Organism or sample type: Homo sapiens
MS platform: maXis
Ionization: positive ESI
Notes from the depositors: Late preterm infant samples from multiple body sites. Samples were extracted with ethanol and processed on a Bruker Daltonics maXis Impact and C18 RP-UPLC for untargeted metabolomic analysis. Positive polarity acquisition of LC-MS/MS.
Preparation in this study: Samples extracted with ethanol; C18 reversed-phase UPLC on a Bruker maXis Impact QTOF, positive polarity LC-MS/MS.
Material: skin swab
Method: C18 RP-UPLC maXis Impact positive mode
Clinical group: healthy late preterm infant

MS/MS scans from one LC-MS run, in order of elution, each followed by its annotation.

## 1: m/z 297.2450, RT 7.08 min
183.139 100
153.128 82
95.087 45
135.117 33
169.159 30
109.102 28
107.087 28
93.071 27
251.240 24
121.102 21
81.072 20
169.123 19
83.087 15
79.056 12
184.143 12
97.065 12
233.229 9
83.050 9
The ion is C18H33O3+.
Peak assignments: 251.240: C17H31O+ (loss of CH2O2); 233.229: C17H29+ (loss of CH2O2 + H2O); 183.139: C11H19O2+ (loss of C7H14O); 169.159: C11H21O+ (loss of C7H12O2); 169.123: C10H17O2+ (loss of C8H16O); 153.128: C10H17O+ (loss of C8H16O2); 135.117: C10H15+ (loss of C8H18O3); 121.102: C9H13+ (loss of C9H20O3); 109.102: C8H13+ (loss of C10H20O3); 107.087: C8H11+ (loss of C10H22O3); 97.065: C6H9O+; 95.087: C7H11+; 93.071: C7H9+; 83.087: C6H11+; 83.050: C5H7O+; 79.056: C6H7+

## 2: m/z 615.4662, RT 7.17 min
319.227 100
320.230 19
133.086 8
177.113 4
The ion is C36H64NaO6+. Likely class: Fatty Acyls.

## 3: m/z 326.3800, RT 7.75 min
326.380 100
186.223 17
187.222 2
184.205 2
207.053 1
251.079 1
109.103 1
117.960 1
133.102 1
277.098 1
Didecyl-dimethylammonium, CCCCCCCCCC[N+](C)(C)CCCCCCCCCC or a close isomer (C22H48N, [M]+). Likely class: Organonitrogen compounds.
Ranked candidates for C22H48N [M]+: Didecyl-dimethylammonium, CCCCCCCCCC[N+](C)(C)CCCCCCCCCC (0.94); something else (0.06)
Peak assignments: 326.380: precursor; 186.223: C12H28N+ (loss of C10H20); 184.205: C12H26N+ (loss of C10H22)

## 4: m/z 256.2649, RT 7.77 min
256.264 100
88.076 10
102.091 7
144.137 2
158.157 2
C16H34NO+; most likely C16H33NO as [M+H]+. No structure assigned.
Ranked candidates for C16H33NO [M+H]+: N-octyloctanamide, CCCCCCCCNC(=O)CCCCCCC (0.30); 6-methyl-N-octylheptanamide, CCCCCCCCNC(=O)CCCCC(C)C (0.11); N-(6-methylheptyl)octanamide, CCCCCCCC(=O)NCCCCCC(C)C (0.09); Palmitamide, CCCCCCCCCCCCCCCC(N)=O (0.08); N-dodecylbutanamide, CCCCCCCCCCCCNC(=O)CCC (0.05); something else (0.37)
Peak assignments: 256.264: precursor; 144.137: C8H18NO+ (loss of C8H16); 102.091: C5H12NO+ (loss of C11H22); 88.076: C4H10NO+ (loss of C12H24)

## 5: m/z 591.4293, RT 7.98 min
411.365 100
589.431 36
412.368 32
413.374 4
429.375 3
C35H59O7+; most likely C35H58O7 as [M+H]+. No structure assigned.
Ranked candidates for C35H58O7 [M+H]+: CCC(CCC(C)C1CCC2C3C(=O)C=C4CC(OC5OC(CO)C(O)C(O)C5O)CCC4(C)C3CCC12C)C(C)C (0.47); something else (0.53)
Peak assignments: 411.365: C29H47O+ (loss of C6H12O6)

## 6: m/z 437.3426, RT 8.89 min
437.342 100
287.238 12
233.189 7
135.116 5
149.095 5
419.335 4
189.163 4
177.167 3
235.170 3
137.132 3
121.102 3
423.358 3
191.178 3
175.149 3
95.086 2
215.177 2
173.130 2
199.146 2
The ion is C30H45O2+. Likely class: Prenol lipids.
Ranked candidates for C30H44O2 [M+H]+: CC1CCC2(C)CCC3(C)C(=CC(=O)C4C5(C)C=CC(=O)C(C)(C)C5CCC43C)C2C1C (in silico) (0.09); CC1(C)CCC2(C)CCC3(C)C(=CC(=O)C4C5(C)C=CC(=O)C(C)(C)C5CCC43C)C2C1 (in silico) (0.09); something else (0.82)
Peak assignments: 437.342: precursor; 419.335: C30H43O+ (loss of H2O); 287.238: C20H31O+ (loss of C10H14O); 235.170: C15H23O2+; 233.189: C16H25O+; 191.178: C14H23+; 189.163: C14H21+; 175.149: C13H19+; 149.095: C10H13O+; 137.132: C10H17+; 135.116: C10H15+; 121.102: C9H13+; 95.086: C7H11+

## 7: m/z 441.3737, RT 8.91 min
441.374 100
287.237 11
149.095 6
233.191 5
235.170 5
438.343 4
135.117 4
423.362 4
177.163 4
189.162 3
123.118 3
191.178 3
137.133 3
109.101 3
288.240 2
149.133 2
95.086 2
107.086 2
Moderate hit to 11-oxo-alpha-amyrin, CC1CCC2(C)CCC3(C)C(=CC(=O)C4C5(C)CCC(O)C(C)(C)C5CCC43C)C2C1C; C30H48O2 as [M+H]+. The formula is firmer than the structure. Class: Lipids and lipid-like molecules / Prenol lipids.
Peak assignments: 441.374: precursor; 423.362: C30H47O+ (loss of H2O); 287.237: C20H31O+ (loss of C10H18O); 235.170: C15H23O2+; 233.191: C16H25O+; 191.178: C14H23+; 189.162: C14H21+; 177.163: C13H21+; 149.133: C11H17+; 149.095: C10H13O+; 137.133: C10H17+; 135.117: C10H15+; 123.118: C9H15+; 109.101: C8H13+; 107.086: C8H11+; 95.086: C7H11+

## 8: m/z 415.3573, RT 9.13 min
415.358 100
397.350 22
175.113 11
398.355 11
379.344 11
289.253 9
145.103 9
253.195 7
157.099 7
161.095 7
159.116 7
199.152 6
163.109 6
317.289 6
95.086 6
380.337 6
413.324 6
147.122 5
The ion is C28H47O2+. Likely class: Steroids and steroid derivatives.
Ranked candidates for C28H46O2 [M+H]+: CC(C)C(C)CC(O)C(C)C1CCC2C3=CC=C4CC(O)CCC4(C)C3CCC21C (0.34); CC1=C(C=CC2=CCCC3(C)C2CCC3C(C)CCC(C)C(C)C)CC(O)CC1O (0.06); CC(C)CCCC(C)C1CCC2C3=CC=C4CC(O)C(C)C(O)C4(C)C3CCC21C (0.06); Ergosta-5,24(28)-diene-3,7-diol, C=C(CCC(C)C1CCC2C3C(O)C=C4CC(O)CCC4(C)C3CCC12C)C(C)C (0.06); C=C1C(=CC=C2CCCC3(C)C2CCC3C(C)CCCC(C)C)CC(O)C(C)C1O (0.03); something else (0.45)
Peak assignments: 415.358: precursor; 397.350: C28H45O+ (loss of H2O); 289.253: C20H33O+ (loss of C8H14O); 175.113: C12H15O+; 161.095: C11H13O+; 159.116: C12H15+; 145.103: C11H13+; 95.086: C7H11+

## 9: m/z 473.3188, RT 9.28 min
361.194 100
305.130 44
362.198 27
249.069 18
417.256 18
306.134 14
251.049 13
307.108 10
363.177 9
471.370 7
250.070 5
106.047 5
C29H46O3P+; most likely C29H45O3P as [M+H]+. No structure assigned. Likely class: Benzene and substituted derivatives.
Ranked candidates for C29H45O3P [M+H]+: CC(C)(C)c1ccc(OP(C)(=O)Oc2ccc(C(C)(C)C)cc2C(C)(C)C)c(C(C)(C)C)c1 (0.25); bis(2,4-ditert-butylphenyl) methyl phosphite, COP(Oc1ccc(C(C)(C)C)cc1C(C)(C)C)Oc1ccc(C(C)(C)C)cc1C(C)(C)C (0.14); Cc1cc(C(C)(C)C)c(OP(O)Oc2ccc(C(C)(C)C)cc2C(C)(C)C)c(C(C)(C)C)c1 (0.11); something else (0.50)
Peak assignments: 417.256: C25H38O3P+ (loss of C4H8); 361.194: C21H30O3P+ (loss of C8H16); 305.130: C17H22O3P+ (loss of C12H24)

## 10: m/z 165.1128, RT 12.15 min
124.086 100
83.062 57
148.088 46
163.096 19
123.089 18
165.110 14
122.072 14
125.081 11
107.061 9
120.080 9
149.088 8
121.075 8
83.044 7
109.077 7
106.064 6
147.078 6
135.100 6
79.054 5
The ion is C8H13N4+.
Peak assignments: 148.088: C8H10N3+ (loss of NH3); 125.081: C5H9N4+ (loss of C3H4); 124.086: C6H10N3+ (loss of C2H3N); 122.072: C6H8N3+ (loss of C2H5N); 121.075: C7H9N2+ (loss of CH4N2); 109.077: C6H9N2+ (loss of C2H4N2); 107.061: C6H7N2+ (loss of C2H6N2); 106.064: C7H8N+ (loss of CH5N3); 83.062: C4H7N2+ (loss of C4H6N2); 79.054: C6H7+ (loss of C2H6N4)

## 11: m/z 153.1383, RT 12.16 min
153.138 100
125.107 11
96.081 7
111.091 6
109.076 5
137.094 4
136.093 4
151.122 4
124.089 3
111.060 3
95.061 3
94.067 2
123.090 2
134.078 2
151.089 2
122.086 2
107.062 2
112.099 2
The ion is C9H17N2+. Likely class: Azepanes.
Peak assignments: 153.138: precursor; 125.107: C7H13N2+ (loss of C2H4); 123.090: C7H11N2+ (loss of C2H6); 111.091: C6H11N2+ (loss of C3H6); 109.076: C6H9N2+ (loss of C3H8); 96.081: C6H10N+ (loss of C3H7N); 95.061: C5H7N2+ (loss of C4H10); 94.067: C6H8N+ (loss of C3H9N)

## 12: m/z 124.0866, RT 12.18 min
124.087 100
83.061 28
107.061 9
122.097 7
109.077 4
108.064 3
The ion is C6H10N3+. Likely class: Diazines.
Peak assignments: 124.087: precursor; 107.061: C6H7N2+ (loss of NH3); 83.061: C4H7N2+ (loss of C2H3N)
